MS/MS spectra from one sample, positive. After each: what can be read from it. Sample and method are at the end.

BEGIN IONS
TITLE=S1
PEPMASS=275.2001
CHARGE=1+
275.2008 100 C18H27O2+ (precursor)
257.1906 19 C18H25O+
253.1096 3
239.1800 19 C18H23+
215.1801 15 C16H23+
193.1224 10 C12H17O2+
183.1174 6
181.1231 6 C11H17O2+
179.1070 12 C11H15O2+
175.1481 18 C13H19+
167.1067 6 C10H15O2+
161.1326 20 C12H17+
161.0967 3 C11H13O+
159.1168 5 C12H15+
149.1325 3 C11H17+
149.0968 3 C10H13O+
147.1171 21 C11H15+
145.1012 8 C11H13+
135.1170 30 C10H15+
133.1012 27 C10H13+
127.0752 5 C7H11O2+
121.1014 19 C9H13+
119.0854 20 C9H11+
109.1012 9 C8H13+
107.0857 14 C8H11+
105.0702 9 C8H9+
101.0601 10 C5H9O2+
99.0439 9 C5H7O2+
95.0856 26 C7H11+
93.0700 16 C7H9+
91.0541 3 C7H7+
85.0650 5 C5H9O+
81.0701 15 C6H9+
79.0545 5 C6H7+
67.0546 7 C5H7+
55.0547 7 C4H7+
END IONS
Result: Ion formula C18H27O2+; adduct and structure open. (p = 1.00). Observed at 5.7 min.

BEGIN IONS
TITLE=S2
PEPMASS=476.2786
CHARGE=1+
467.2692 4
449.2578 41
431.2478 29
429.2624 4
413.2375 6
336.2618 7
335.2581 100 C21H35O3+
304.2637 7 C20H34NO+
261.2220 7 C18H29O+
196.1680 3
183.1504 4
161.1339 4
147.1167 4
133.1013 6 C10H13+
123.1175 3
121.1011 17 C9H13+
119.0858 9 C9H11+
109.1013 17 C8H13+
107.0857 16 C8H11+
105.0702 6 C8H9+
104.1075 5
98.9841 3
97.0588 4
95.0857 31 C7H11+
93.0701 20 C7H9+
91.0545 4
82.9450 25
81.0702 31 C6H9+
79.0544 6 C6H7+
69.0703 4
67.0545 29 C5H7+
62.0605 59 C2H8NO+
57.0340 4
END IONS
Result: LPE 18:3, C23H42NO7P, [M+H]+; lysophosphatidylethanolamine by its class-specific fragments. Double-bond position and branching are not determined. Observed at 5.7 min.

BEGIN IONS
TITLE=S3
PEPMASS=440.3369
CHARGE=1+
440.3378 55 C25H46NO5+ (precursor)
387.2888 5 C25H39O3+
369.2798 14 C25H37O2+
300.2628 5
299.2583 62 C18H35O3+
163.1488 3
145.0488 4
123.1168 5 C9H15+
121.1012 5 C9H13+
109.1010 6 C8H13+
95.0858 14 C7H11+
85.0286 100 C4H5O2+
83.0855 4 C6H11+
81.0703 16 C6H9+
78.9155 3
69.0702 5 C5H9+
67.0547 5 C5H7+
60.0813 14 C3H10N+
57.0704 6 C4H9+
55.0546 3
52.9126 3
END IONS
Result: Level 3: CAR 18:2;O | C25H45NO5 | [M+H]+. Only the carbons, unsaturation and extra oxygens of the chain are known. Observed at 5.7 min.

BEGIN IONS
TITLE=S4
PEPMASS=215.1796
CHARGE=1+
215.1799 100 C16H23+ (precursor)
187.1478 3 C14H19+
176.9390 2
173.1327 8 C13H17+
159.1171 21 C12H15+
157.0257 2
151.9389 2
147.1176 2 C11H15+
145.1014 14 C11H13+
136.9212 1
135.1169 7 C10H15+
133.1013 16 C10H13+
131.0857 6 C10H11+
121.1013 13 C9H13+
119.0855 13 C9H11+
109.1010 1 C8H13+
107.0856 9 C8H11+
105.0699 12 C8H9+
95.0857 9 C7H11+
93.0701 8 C7H9+
91.0543 3 C7H7+
84.9600 3
83.0857 3 C6H11+
81.0702 8 C6H9+
79.0545 2 C6H7+
72.9156 1
70.8824 1
67.0547 1 C5H7+
END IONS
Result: Ion formula C16H23+; adduct and structure open. (p = 1.00). Observed at 5.7 min.

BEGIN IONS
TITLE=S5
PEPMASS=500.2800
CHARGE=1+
458.2553 7
359.2581 42 C23H35O3+
271.3324 6
201.1639 6 C15H21+
170.8466 6
163.0158 6 C5H8O4P+
145.1013 7 C11H13+
131.0857 9 C10H11+
119.0855 8 C9H11+
107.9669 100
107.0847 6 C8H11+
105.0699 8 C8H9+
104.1067 7
95.0858 11 C7H11+
93.0701 23 C7H9+
91.0544 7 C7H7+
86.0966 30
81.0702 12 C6H9+
79.0545 9 C6H7+
67.0546 8 C5H7+
62.9206 6
62.0605 37 C2H8NO+
55.0059 5
END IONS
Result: Fragments are those of a lysophosphatidylethanolamine. Mass fits LPE 20:5, C25H42NO7P, as [M+H]+. Double-bond position and branching are not determined. Observed at 5.7 min.

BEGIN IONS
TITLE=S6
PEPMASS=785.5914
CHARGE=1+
358.2833 11
357.2795 100 C24H37O2+
339.2691 13 C24H35O+
321.2581 6 C24H33+
275.2005 6 C18H27O2+
261.1851 5 C17H25O2+
247.1697 5 C16H23O2+
243.2112 6 C18H27+
235.1696 3 C15H23O2+
229.1953 5 C17H25+
221.1541 7 C14H21O2+
215.1797 9 C16H23+
203.1797 4 C15H23+
195.1383 6 C12H19O2+
189.1645 4 C14H21+
175.1485 5 C13H19+
163.1486 4 C12H19+
161.1333 7 C12H17+
149.1333 6 C11H17+
147.1170 5 C11H15+
136.0761 3
135.1171 7 C10H15+
133.1012 3 C10H13+
129.1022 5
121.1011 6 C9H13+
120.0809 7
119.0856 3 C9H11+
109.1015 4 C8H13+
107.0857 5 C8H11+
95.0857 6 C7H11+
86.0965 11
84.0810 5
84.0447 3
81.0701 4 C6H9+
72.0811 11
70.0655 6
END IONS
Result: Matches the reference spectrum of Deoxycholic acid. Formula C24H40O4, ion [2M+H]+, structure CC(CCC(=O)O)C1CCC2C3CCC4CC(O)CCC4(C)C3CC(O)C12C. Ambiguous: ChenoDeoxyCholic acid (CC(CCC(=O)O)C1CCC2C3C(O)CC4CC(O)CCC4(C)C3CCC12C) fits too. Observed at 5.7 min.

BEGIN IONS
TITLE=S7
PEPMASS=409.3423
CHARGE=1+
409.3432 44 C24H45N2O3+ (precursor)
244.2143 2
243.2117 4
147.1130 23 C6H15N2O2+
130.0865 45 C6H12NO2+
129.1024 68
109.1014 3 C8H13+
101.1076 2 C5H13N2+
95.0855 3 C7H11+
85.0843 2
84.0810 100 C5H10N+
81.0701 5 C6H9+
67.0547 3 C5H7+
END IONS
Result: Lipid FA 18:2 amide of lysine (C24H44N2O3, [M+H]+), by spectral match. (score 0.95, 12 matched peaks). Observed at 5.7 min.

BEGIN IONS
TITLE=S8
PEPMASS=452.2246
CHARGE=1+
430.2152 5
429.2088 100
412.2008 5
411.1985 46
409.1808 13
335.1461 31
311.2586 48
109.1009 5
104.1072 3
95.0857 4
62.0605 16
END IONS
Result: Not annotated. Observed at 5.7 min.

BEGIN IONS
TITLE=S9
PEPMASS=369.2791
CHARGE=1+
369.2796 100 C25H37O2+ (precursor)
337.2538 13 C24H33O+
319.2424 13 C24H31+
241.1954 10 C18H25+
227.1803 12 C17H23+
227.1432 16 C16H19O+
225.1654 9
213.1646 15 C16H21+
211.1482 4 C16H19+
209.1327 14 C16H17+
201.1641 4 C15H21+
199.1480 16 C15H19+
185.1326 9 C14H17+
183.1169 5 C14H15+
173.1328 5 C13H17+
171.1173 4 C13H15+
161.1328 8 C12H17+
159.1172 19 C12H15+
157.1011 4 C12H13+
147.1172 13 C11H15+
145.1013 14 C11H13+
135.1171 4 C10H15+
133.1013 12 C10H13+
131.0855 7 C10H11+
121.1015 13 C9H13+
119.0859 11 C9H11+
115.0756 12 C6H11O2+
109.1012 4 C8H13+
107.0856 10 C8H11+
105.0700 13 C8H9+
95.0855 13 C7H11+
93.0701 7 C7H9+
81.0701 15 C6H9+
79.0543 3 C6H7+
69.0701 4 C5H9+
67.0546 4 C5H7+
END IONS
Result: Ion C25H37O2+, likely [M+H-2H2O]+ of C25H40O4; structure open. (p = 0.85). Observed at 5.8 min.

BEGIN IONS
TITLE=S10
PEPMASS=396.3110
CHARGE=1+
396.3114 39 C23H42NO4+ (precursor)
95.0857 6 C7H11+
85.0286 100 C4H5O2+
83.0861 3
81.0701 5 C6H9+
69.0702 6 C5H9+
60.0813 14 C3H10N+
END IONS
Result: Ion formula C23H42NO4+; adduct and structure open. (p = 1.00). Observed at 5.8 min.

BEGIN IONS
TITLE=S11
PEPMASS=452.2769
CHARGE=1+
429.2086 23
411.2014 11
407.1676 3
335.1465 7
312.2616 7
311.2581 100 C19H35O3+
280.2650 9 C18H34NO+
240.1017 2
184.0736 8 C5H15NO4P+
155.0104 4
135.1174 6 C10H15+
126.0717 2
125.0001 3
121.1014 8 C9H13+
109.1017 3
104.1073 16 C5H14NO+
97.1015 3
95.0857 4
86.0967 9 C5H12N+
83.0855 3
81.0703 9 C6H9+
69.0703 9 C5H9+
67.0547 7 C5H7+
62.0605 29 C2H8NO+
57.0705 2
55.0548 2
END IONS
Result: Ion formula C21H43NO7P+; adduct and structure open. (p = 1.00). Observed at 5.8 min.

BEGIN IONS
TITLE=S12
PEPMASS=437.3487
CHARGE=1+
437.3492 100 C24H45N4O3+ (precursor)
421.3255 1
420.3226 8 C24H42N3O3+
419.3369 1
378.3004 8 C23H40NO3+
377.3173 3 C23H41N2O2+
175.1192 23 C6H15N4O2+
159.0966 1
159.0767 1
158.0927 45 C6H12N3O2+
157.1086 2
133.1012 1
130.0976 5 C5H12N3O+
123.1168 2
121.1011 1
116.0707 22 C5H10NO2+
115.0867 13 C5H11N2O+
114.1027 4 C5H12N3+
113.0711 3 C5H9N2O+
112.0870 16 C5H10N3+
109.1013 2 C8H13+
107.0857 1
97.0761 2 C5H9N2+
95.0857 5 C7H11+
93.0700 1
88.0759 1
83.0857 1
81.0701 5 C6H9+
79.0546 1
72.0812 3 C4H10N+
71.0494 2 C4H7O+
70.0655 31 C4H8N+
69.0702 2
67.0547 4 C5H7+
60.0561 7
END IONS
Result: Ion C24H45N4O3+, likely [M+H]+ of C24H44N4O3; structure open. (p = 0.99). Observed at 5.8 min.

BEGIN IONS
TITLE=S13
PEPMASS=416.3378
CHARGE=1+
416.3379 44 C23H46NO5+ (precursor)
397.3092 5
213.1639 2
160.9765 2
145.1018 3
145.0494 5 C6H9O4+
142.0575 3
121.1016 3
119.0858 12 C9H11+
109.1016 4
107.0853 4
95.0859 4
93.0702 3
85.0287 100 C4H5O2+
67.0549 3
65.0744 2
60.0812 11 C3H10N+
END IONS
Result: CAR 16:0;O, C23H45NO5, [M+H]+; acylcarnitine by its class-specific fragments. The places of the oxygens and of any double bond are not determined. Observed at 5.8 min.

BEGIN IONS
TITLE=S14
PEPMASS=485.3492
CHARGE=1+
485.3497 100 C28H45N4O3+ (precursor)
468.3253 3
426.2982 2
299.2577 2
185.0767 2
184.0745 2
175.1194 25 C6H15N4O2+
171.1169 2 C13H15+
159.1166 2 C12H15+
158.0928 25 C6H12N3O2+
147.1172 2 C11H15+
145.1016 2 C11H13+
143.0859 2 C11H11+
131.0857 7 C10H11+
130.0977 3 C5H12N3O+
129.0699 2 C10H9+
119.0858 3 C9H11+
116.0707 24 C5H10NO2+
115.0866 12 C5H11N2O+
114.1031 3 C5H12N3+
113.0711 3 C5H9N2O+
112.0872 16 C5H10N3+
109.1010 2 C8H13+
107.0858 2 C8H11+
105.0699 3 C8H9+
104.1070 3
95.0856 7 C7H11+
93.0700 11 C7H9+
91.0544 8 C7H7+
88.0395 2
81.0702 6 C6H9+
79.0545 3 C6H7+
72.0811 3 C4H10N+
70.0655 46 C4H8N+
67.0546 10 C5H7+
60.0561 9
END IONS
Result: C28H44N4O3, seen as [M+H]+: FA 22:6 amide of arginine. Double-bond position and branching are not determined. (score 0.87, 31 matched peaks). Observed at 5.9 min.

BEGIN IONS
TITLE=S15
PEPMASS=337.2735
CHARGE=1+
337.2744 100 C21H37O3+ (precursor)
319.2419 2
263.2368 2
209.1326 5
175.1485 3
163.1482 3
161.1329 5 C12H17+
149.1329 6 C11H17+
147.1171 9 C11H15+
137.1326 5 C10H17+
135.1169 6 C10H15+
133.1013 14 C10H13+
123.1169 16 C9H15+
121.1013 17 C9H13+
119.0855 7 C9H11+
111.1169 2
111.0805 6 C7H11O+
109.1013 32 C8H13+
107.0858 18 C8H11+
105.0701 10 C8H9+
99.0804 2
97.1013 19 C7H13+
97.0650 8 C6H9O+
95.0856 70 C7H11+
93.0700 24 C7H9+
91.0543 11 C7H7+
83.0858 33 C6H11+
81.0701 82 C6H9+
79.0545 15 C6H7+
71.0857 2
69.0703 54 C5H9+
67.0547 60 C5H7+
57.0703 6 C4H9+
57.0340 24 C3H5O+
55.0548 25 C4H7+
END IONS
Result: Ion formula C21H37O3+; adduct and structure open. May be an in-source fragment. (p = 1.00). Observed at 5.9 min.

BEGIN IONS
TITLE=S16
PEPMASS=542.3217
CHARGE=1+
542.3217 7 C26H50NNaO7P+ (precursor)
484.2543 3
483.2490 28 C23H41NaO7P+
359.2566 5 C21H36NaO3+
338.2774 2
337.2739 20 C21H37O3+
184.0736 6
146.9820 100 C2H5NaO4P+
123.1170 2
121.1016 3
109.1014 4 C8H13+
104.1072 14 C5H14NO+
97.1015 2
95.0856 9 C7H11+
93.0703 3
86.0966 34 C5H12N+
83.0857 5 C6H11+
81.0702 10 C6H9+
69.0703 7 C5H9+
67.0546 7 C5H7+
55.0549 3
END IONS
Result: Ion C26H50NNaO7P+, likely [M+Na]+ of C26H50NO7P; structure open. Class: Glycerophospholipids. (p = 0.97). Observed at 5.9 min.

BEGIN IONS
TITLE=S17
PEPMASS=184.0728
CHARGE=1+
184.0735 100 C5H15NO4P+ (precursor)
125.0000 45 C2H6O4P+
98.9844 3 H4O4P+
86.0966 63 C5H12N+
71.0733 1
60.0813 12 C3H10N+
END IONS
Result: Ion formula C5H15NO4P+; adduct and structure open. (p = 1.00). Observed at 5.9 min.

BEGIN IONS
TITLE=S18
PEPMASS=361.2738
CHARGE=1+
361.2750 37 C23H37O3+ (precursor)
337.2055 12
319.1943 17
203.1795 26 C15H23+
185.1324 11 C14H17+
161.1329 7 C12H17+
157.1021 22 C12H13+
147.1170 21 C11H15+
145.1016 16 C11H13+
143.0856 13 C11H11+
135.1172 15 C10H15+
133.1014 52 C10H13+
131.0857 33 C10H11+
129.0699 16 C10H9+
129.0549 39 C6H9O3+
123.0807 13 C8H11O+
123.0440 31 C7H7O2+
121.1013 37 C9H13+
119.0857 85 C9H11+
117.0699 30 C9H9+
109.1014 22 C8H13+
107.0855 40 C8H11+
105.0701 65 C8H9+
97.0649 17 C6H9O+
95.0856 92 C7H11+
93.0700 90 C7H9+
91.0543 100 C7H7+
83.0857 14 C6H11+
81.0701 97 C6H9+
79.0544 80 C6H7+
69.0703 42 C5H9+
67.0547 90 C5H7+
57.0703 11 C4H9+
57.0340 34 C3H5O+
55.0548 27 C4H7+
55.0183 12 C3H3O+
END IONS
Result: Ion formula C23H37O3+; adduct and structure open. (p = 1.00). Observed at 5.9 min.

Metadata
Source: Mus musculus
MS platform: Q Exactive
Extract: methanol-water (1:1)
Material: ileum
Method: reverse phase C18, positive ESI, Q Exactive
Study: ABX 3D Mouse Plates 1-16
Accession: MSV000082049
